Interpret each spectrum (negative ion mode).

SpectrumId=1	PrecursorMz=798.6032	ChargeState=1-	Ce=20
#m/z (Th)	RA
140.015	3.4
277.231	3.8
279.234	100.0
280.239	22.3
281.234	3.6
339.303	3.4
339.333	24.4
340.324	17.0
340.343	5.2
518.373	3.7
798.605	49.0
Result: Likely formula C45H86NO8P ([M-H]-, ion C45H85NO8P-). Class: Glycerophospholipids. (p = 0.99). Eluted at 336 s.
Peak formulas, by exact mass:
- m/z 279.234 C18H31O2-
- m/z 340.324 C21H42NO2-

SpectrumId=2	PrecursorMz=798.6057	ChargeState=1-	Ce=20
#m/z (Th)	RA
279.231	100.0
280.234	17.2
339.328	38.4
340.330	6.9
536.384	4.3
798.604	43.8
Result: Likely formula C45H86NO8P ([M-H]-, ion C45H85NO8P-). Class: Glycerophospholipids. (p = 1.00). Eluted at 332 s.
Peak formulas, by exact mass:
- m/z 279.231 C18H31O2-
- m/z 339.328 C22H43O2-
- m/z 536.384 C31H55NO4P-
- m/z 798.604 precursor

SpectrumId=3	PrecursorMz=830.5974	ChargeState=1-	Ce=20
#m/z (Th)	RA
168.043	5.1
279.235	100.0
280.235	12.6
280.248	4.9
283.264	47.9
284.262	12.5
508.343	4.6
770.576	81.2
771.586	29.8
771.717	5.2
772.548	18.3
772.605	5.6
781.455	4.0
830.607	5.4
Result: PC 18:0_18:2, C44H84NO8P, [M+HCOO]-; phosphatidylcholine by its class-specific fragments. Chain lengths come from the fragments; sn-positions and double-bond positions are open. Eluted at 282 s.
Peak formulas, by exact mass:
- m/z 168.043 C4H11NO4P-
- m/z 279.235 C18H31O2-
- m/z 283.264 C18H35O2-
- m/z 284.262 C17H34NO2-
- m/z 508.343 C25H51NO7P-
- m/z 771.586 C44H84O8P- (CHNO2 lost)
- m/z 772.548 C42H79NO9P- (C3H6O lost)

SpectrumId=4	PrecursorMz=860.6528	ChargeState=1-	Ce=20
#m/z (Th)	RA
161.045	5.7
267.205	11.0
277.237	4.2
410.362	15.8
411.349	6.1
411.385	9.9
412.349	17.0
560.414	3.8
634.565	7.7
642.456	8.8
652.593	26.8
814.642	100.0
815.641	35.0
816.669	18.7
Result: Ion formula C47H90NO12-; adduct and structure open. Class: Sphingolipids. (p = 1.00). Eluted at 292 s.
Peak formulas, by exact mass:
- m/z 161.045 C6H9O5-
- m/z 277.237 C15H33O4-
- m/z 410.362 C25H48NO3-
- m/z 411.349 C25H47O4-
- m/z 411.385 C26H51O3-
- m/z 634.565 C36H76NO7-
- m/z 642.456 C35H64NO9-
- m/z 652.593 C40H78NO5-
- m/z 814.642 C46H88NO10- (CH2O2 lost)

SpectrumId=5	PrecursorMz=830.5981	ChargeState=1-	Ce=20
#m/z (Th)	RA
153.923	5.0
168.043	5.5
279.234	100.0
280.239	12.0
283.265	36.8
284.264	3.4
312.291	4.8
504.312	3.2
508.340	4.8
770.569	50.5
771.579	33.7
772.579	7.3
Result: PC 18:0_18:2, C44H84NO8P, [M+HCOO]-; phosphatidylcholine by its class-specific fragments. Eluted at 282 s.
Peak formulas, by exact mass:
- m/z 168.043 C4H11NO4P-
- m/z 279.234 C18H31O2-
- m/z 283.265 C18H35O2-
- m/z 312.291 C19H38NO2-
- m/z 508.340 C25H51NO7P-
- m/z 770.569 C43H81NO8P- (C2H4O2 lost)
- m/z 772.579 C43H83NO8P- (C2H2O2 lost)

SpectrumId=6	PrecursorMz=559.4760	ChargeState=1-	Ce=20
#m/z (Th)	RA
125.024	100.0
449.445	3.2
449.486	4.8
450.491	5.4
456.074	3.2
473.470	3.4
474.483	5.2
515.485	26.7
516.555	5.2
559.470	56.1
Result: Likely formula C36H64O4 ([M-H]-, ion C36H63O4-). (p = 0.92). Eluted at 330 s.
Peak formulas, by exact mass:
- m/z 125.024 C6H5O3-
- m/z 515.485 C35H63O2- (CO2 lost)
- m/z 559.470 precursor
Chance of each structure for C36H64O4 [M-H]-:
- 0.12 CCCCCCCCCCCCCCCCCCCCCCCCCCCCCC(=O)c1c(O)cc(O)cc1O (in silico)
- 0.88 none of these

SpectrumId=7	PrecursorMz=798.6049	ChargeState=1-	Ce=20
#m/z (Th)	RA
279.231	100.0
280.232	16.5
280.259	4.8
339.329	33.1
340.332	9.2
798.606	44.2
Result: Level 3: PE 18:2_22:0 | C45H86NO8P | [M-H]-. Eluted at 333 s.
Peak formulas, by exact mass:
- m/z 279.231 C18H31O2-
- m/z 339.329 C22H43O2-
- m/z 798.606 precursor

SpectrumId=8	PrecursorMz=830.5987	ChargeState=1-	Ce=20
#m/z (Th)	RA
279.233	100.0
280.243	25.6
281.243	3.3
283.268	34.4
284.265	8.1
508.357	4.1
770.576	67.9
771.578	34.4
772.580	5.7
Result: phosphatidylcholine; PC 18:0_18:2; C44H84NO8P; [M+HCOO]-. Eluted at 281 s.
Peak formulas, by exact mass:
- m/z 279.233 C18H31O2-
- m/z 283.268 C18H35O2-
- m/z 508.357 C29H51NO4P-

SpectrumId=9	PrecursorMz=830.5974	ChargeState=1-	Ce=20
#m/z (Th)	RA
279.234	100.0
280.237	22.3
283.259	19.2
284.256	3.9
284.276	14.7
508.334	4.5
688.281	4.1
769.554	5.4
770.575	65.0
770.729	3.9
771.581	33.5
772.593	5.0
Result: Likely formula C44H84NO8P ([M+HCOO]-, ion C45H85NO10P-). (p = 0.98). Eluted at 282 s.
Peak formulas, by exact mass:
- m/z 279.234 C18H31O2-
- m/z 770.575 C43H81NO8P- (C2H4O2 lost)

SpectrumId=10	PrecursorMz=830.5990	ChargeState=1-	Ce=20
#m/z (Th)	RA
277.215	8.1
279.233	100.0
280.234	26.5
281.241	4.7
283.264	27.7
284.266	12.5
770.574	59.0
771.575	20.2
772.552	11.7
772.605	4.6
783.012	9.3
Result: [M+HCOO]- of PC 18:0_18:2, C44H84NO8P (rule-based lipid annotation). Eluted at 283 s.
Peak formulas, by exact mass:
- m/z 277.215 C18H29O2-
- m/z 279.233 C18H31O2-
- m/z 283.264 C18H35O2-
- m/z 770.574 C43H81NO8P- (C2H4O2 lost)
- m/z 772.552 C42H79NO9P- (C3H6O lost)

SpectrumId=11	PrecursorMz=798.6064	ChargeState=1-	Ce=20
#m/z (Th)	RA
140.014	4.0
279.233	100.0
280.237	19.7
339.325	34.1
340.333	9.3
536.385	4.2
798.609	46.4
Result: phosphatidylethanolamine; PE 18:2_22:0; C45H86NO8P; [M-H]-. Eluted at 335 s.
Peak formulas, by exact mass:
- m/z 279.233 C18H31O2-
- m/z 339.325 C22H43O2-
- m/z 536.385 C31H55NO4P-
- m/z 798.609 precursor

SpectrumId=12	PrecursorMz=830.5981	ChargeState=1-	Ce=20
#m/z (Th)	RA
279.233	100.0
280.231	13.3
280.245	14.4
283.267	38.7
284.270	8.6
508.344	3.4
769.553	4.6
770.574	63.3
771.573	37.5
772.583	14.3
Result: phosphatidylcholine; PC 18:0_18:2; C44H84NO8P; [M+HCOO]-. Chain lengths come from the fragments; sn-positions and double-bond positions are open. Eluted at 282 s.
Peak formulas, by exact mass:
- m/z 279.233 C18H31O2-
- m/z 280.231 C17H30NO2-
- m/z 283.267 C18H35O2-
- m/z 770.574 C43H81NO8P- (C2H4O2 lost)
- m/z 772.583 C43H83NO8P- (C2H2O2 lost)

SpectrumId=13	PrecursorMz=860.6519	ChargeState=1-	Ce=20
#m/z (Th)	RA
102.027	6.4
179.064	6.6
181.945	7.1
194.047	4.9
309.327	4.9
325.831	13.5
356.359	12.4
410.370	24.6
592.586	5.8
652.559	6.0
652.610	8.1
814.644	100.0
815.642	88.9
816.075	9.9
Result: Ion formula C47H90NO12-; adduct and structure open. Class: Sphingolipids. (p = 0.97). Eluted at 292 s.
Peak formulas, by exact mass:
- m/z 194.047 C9H8NO4-
- m/z 652.559 C39H74NO6-
- m/z 652.610 C44H78NO2-
- m/z 814.644 C46H88NO10- (CH2O2 lost)

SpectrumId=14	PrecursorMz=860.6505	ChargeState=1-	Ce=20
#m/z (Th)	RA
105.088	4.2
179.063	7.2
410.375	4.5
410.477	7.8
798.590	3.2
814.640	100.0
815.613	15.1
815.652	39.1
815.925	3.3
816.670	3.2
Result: Ion formula C47H90NO12-; adduct and structure open. Class: Sphingolipids. (p = 0.96). Eluted at 291 s.
Peak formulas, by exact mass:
- m/z 410.477 C28H60N-
- m/z 814.640 C46H88NO10- (CH2O2 lost)

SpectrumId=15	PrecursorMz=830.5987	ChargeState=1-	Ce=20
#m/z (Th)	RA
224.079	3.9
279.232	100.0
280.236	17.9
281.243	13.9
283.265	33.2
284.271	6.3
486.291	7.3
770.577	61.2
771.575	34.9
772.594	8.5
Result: Fragments are those of a phosphatidylcholine. Mass fits PC 18:0_18:2, C44H84NO8P, as [M+HCOO]-. Eluted at 281 s.
Peak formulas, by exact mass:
- m/z 279.232 C18H31O2-
- m/z 283.265 C18H35O2-

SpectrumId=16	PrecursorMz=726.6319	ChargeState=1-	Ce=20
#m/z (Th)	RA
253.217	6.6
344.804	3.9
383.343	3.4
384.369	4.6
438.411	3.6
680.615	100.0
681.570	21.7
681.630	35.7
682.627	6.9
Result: Ion formula C43H84NO7-; adduct and structure open. Class: Sphingolipids. (p = 1.00). Eluted at 341 s.
Peak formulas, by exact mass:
- m/z 253.217 C16H29O2-
- m/z 680.615 C42H82NO5- (CH2O2 lost)
- m/z 681.570 C41H77O7- (C2H7N lost)

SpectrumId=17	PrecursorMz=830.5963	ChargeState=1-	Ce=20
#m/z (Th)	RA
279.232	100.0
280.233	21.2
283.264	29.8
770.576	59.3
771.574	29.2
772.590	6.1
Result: PC 18:0_18:2, C44H84NO8P, [M+HCOO]-; phosphatidylcholine by its class-specific fragments. Eluted at 280 s.
Peak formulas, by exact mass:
- m/z 279.232 C18H31O2-
- m/z 283.264 C18H35O2-

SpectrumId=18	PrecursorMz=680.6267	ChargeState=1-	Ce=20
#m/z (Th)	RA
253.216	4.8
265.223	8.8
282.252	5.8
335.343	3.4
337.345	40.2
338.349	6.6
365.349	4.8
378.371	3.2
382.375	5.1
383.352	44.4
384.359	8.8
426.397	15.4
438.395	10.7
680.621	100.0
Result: Likely formula C42H83NO5 ([M-H]-, ion C42H82NO5-). Class: Sphingolipids. (p = 0.96). Eluted at 343 s.
Peak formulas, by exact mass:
- m/z 253.216 C16H29O2-
- m/z 337.345 C23H45O-
- m/z 378.371 C25H48NO-
- m/z 383.352 C24H47O3-
- m/z 426.397 C26H52NO3-
- m/z 438.395 C27H52NO3-
- m/z 680.621 precursor

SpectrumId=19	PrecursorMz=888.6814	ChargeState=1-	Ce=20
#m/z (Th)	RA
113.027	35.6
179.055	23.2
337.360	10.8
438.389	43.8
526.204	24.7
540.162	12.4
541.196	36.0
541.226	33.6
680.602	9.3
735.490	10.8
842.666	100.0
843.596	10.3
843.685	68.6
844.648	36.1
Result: Ion formula C49H94NO12-; adduct and structure open. (p = 0.95). Eluted at 319 s.
Peak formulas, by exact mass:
- m/z 179.055 C6H11O6-
- m/z 842.666 C48H92NO10- (CH2O2 lost)
- m/z 844.648 C47H90NO11- (C2H4O lost)

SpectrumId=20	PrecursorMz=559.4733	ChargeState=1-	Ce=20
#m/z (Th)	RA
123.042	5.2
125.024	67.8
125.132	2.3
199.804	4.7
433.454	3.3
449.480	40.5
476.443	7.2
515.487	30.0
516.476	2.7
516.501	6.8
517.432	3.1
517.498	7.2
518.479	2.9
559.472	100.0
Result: Likely formula C36H64O4 ([M-H]-, ion C36H63O4-). (p = 0.92). Eluted at 333 s.
Peak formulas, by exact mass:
- m/z 125.024 C6H5O3-
- m/z 515.487 C35H63O2- (CO2 lost)
- m/z 517.432 C33H57O4- (C3H6 lost)
- m/z 559.472 precursor
Chance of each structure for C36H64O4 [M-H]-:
- 0.21 CCCCCCCCCCCCCCCCCCCCCCCCCCCCCC(=O)c1c(O)cc(O)cc1O (in silico)
- 0.79 none of these

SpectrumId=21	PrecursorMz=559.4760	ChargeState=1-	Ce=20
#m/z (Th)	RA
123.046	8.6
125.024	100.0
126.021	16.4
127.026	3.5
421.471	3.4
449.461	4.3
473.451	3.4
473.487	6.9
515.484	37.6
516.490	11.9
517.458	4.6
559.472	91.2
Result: Likely formula C36H64O4 ([M-H]-, ion C36H63O4-). (p = 0.93). Eluted at 331 s.
Peak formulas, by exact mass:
- m/z 123.046 C7H7O2-
- m/z 125.024 C6H5O3-
- m/z 515.484 C35H63O2- (CO2 lost)
- m/z 517.458 C34H61O3- (C2H2O lost)
- m/z 559.472 precursor
Chance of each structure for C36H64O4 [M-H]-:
- 0.12 CCCCCCCCCCCCCCCCCCCCCCCCCCCCCC(=O)c1c(O)cc(O)cc1O (in silico)
- 0.88 none of these

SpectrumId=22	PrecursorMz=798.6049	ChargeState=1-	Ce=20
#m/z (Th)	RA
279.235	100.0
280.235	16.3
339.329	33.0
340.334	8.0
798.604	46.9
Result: phosphatidylethanolamine; PE 18:2_22:0; C45H86NO8P; [M-H]-. Eluted at 333 s.
Peak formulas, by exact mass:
- m/z 279.235 C18H31O2-
- m/z 339.329 C22H43O2-
- m/z 798.604 precursor

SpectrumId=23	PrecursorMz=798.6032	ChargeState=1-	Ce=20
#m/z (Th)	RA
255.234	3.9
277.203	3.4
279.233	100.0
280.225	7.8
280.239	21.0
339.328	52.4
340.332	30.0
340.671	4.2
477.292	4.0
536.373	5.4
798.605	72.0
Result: [M-H]- of PE 18:2_22:0, C45H86NO8P (rule-based lipid annotation). Eluted at 337 s.
Peak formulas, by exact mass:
- m/z 279.233 C18H31O2-
- m/z 339.328 C22H43O2-
- m/z 536.373 C27H55NO7P-
- m/z 798.605 precursor

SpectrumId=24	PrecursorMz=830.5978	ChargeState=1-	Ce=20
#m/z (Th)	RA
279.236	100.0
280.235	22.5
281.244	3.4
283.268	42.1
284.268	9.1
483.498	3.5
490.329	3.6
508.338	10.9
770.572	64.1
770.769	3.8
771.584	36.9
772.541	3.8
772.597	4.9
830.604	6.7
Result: PC 18:0_18:2, C44H84NO8P, [M+HCOO]-; phosphatidylcholine by its class-specific fragments. Eluted at 281 s.
Peak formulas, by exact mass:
- m/z 279.236 C18H31O2-
- m/z 283.268 C18H35O2-
- m/z 508.338 C25H51NO7P-
- m/z 770.572 C43H81NO8P- (C2H4O2 lost)
- m/z 771.584 C44H84O8P- (CHNO2 lost)

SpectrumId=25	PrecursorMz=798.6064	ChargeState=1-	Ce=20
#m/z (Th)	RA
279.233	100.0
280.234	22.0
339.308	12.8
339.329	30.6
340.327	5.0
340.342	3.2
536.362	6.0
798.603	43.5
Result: phosphatidylethanolamine; PE 18:2_22:0; C45H86NO8P; [M-H]-. Eluted at 335 s.
Peak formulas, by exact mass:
- m/z 279.233 C18H31O2-
- m/z 339.308 C25H39-
- m/z 339.329 C22H43O2-
- m/z 798.603 precursor

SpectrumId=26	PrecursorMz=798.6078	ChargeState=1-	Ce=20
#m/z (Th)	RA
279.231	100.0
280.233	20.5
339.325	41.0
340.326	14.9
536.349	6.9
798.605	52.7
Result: Likely formula C45H86NO8P ([M-H]-, ion C45H85NO8P-). Class: Glycerophospholipids. (p = 1.00). Eluted at 334 s.
Peak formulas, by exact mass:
- m/z 279.231 C18H31O2-
- m/z 339.325 C22H43O2-
- m/z 798.605 precursor

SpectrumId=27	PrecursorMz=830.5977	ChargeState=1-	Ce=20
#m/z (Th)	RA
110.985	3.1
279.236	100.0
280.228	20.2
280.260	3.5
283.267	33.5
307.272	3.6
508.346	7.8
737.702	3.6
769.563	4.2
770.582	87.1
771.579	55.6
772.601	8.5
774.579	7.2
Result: PC 18:0_18:2, C44H84NO8P, [M+HCOO]-; phosphatidylcholine by its class-specific fragments. Eluted at 284 s.
Peak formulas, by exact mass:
- m/z 279.236 C18H31O2-
- m/z 280.228 C17H30NO2-
- m/z 283.267 C18H35O2-

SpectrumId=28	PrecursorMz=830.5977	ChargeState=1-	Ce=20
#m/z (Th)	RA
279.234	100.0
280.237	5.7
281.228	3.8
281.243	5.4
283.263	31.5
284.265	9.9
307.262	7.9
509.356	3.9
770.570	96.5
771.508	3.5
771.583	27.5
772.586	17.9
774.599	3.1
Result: phosphatidylcholine; PC 18:0_18:2; C44H84NO8P; [M+HCOO]-. Double-bond positions are not determined. Eluted at 284 s.
Peak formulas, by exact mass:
- m/z 279.234 C18H31O2-
- m/z 283.263 C18H35O2-
- m/z 307.262 C20H35O2-
- m/z 770.570 C43H81NO8P- (C2H4O2 lost)
- m/z 771.583 C44H84O8P- (CHNO2 lost)
- m/z 772.586 C43H83NO8P- (C2H2O2 lost)

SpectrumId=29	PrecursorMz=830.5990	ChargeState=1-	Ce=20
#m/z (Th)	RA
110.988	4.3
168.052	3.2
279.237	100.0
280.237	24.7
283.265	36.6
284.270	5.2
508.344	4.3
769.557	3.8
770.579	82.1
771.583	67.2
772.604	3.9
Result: PC 18:0_18:2, C44H84NO8P, [M+HCOO]-; phosphatidylcholine by its class-specific fragments. Eluted at 283 s.
Peak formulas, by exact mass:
- m/z 283.265 C18H35O2-

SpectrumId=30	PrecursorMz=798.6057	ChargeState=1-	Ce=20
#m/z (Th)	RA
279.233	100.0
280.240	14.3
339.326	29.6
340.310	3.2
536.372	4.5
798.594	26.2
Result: Level 3: PE 18:2_22:0 | C45H86NO8P | [M-H]-. Eluted at 332 s.
Peak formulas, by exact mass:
- m/z 279.233 C18H31O2-
- m/z 339.326 C22H43O2-
- m/z 536.372 C27H55NO7P-
- m/z 798.594 precursor

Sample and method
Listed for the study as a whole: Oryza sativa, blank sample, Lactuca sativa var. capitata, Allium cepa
Mass spectrometer: Waters Xevo G2 Q-Tof
Run details: tissue: leaf, stem; growth med: soil (promix and vermiculite); organism: Lagenaria siceraria
Project: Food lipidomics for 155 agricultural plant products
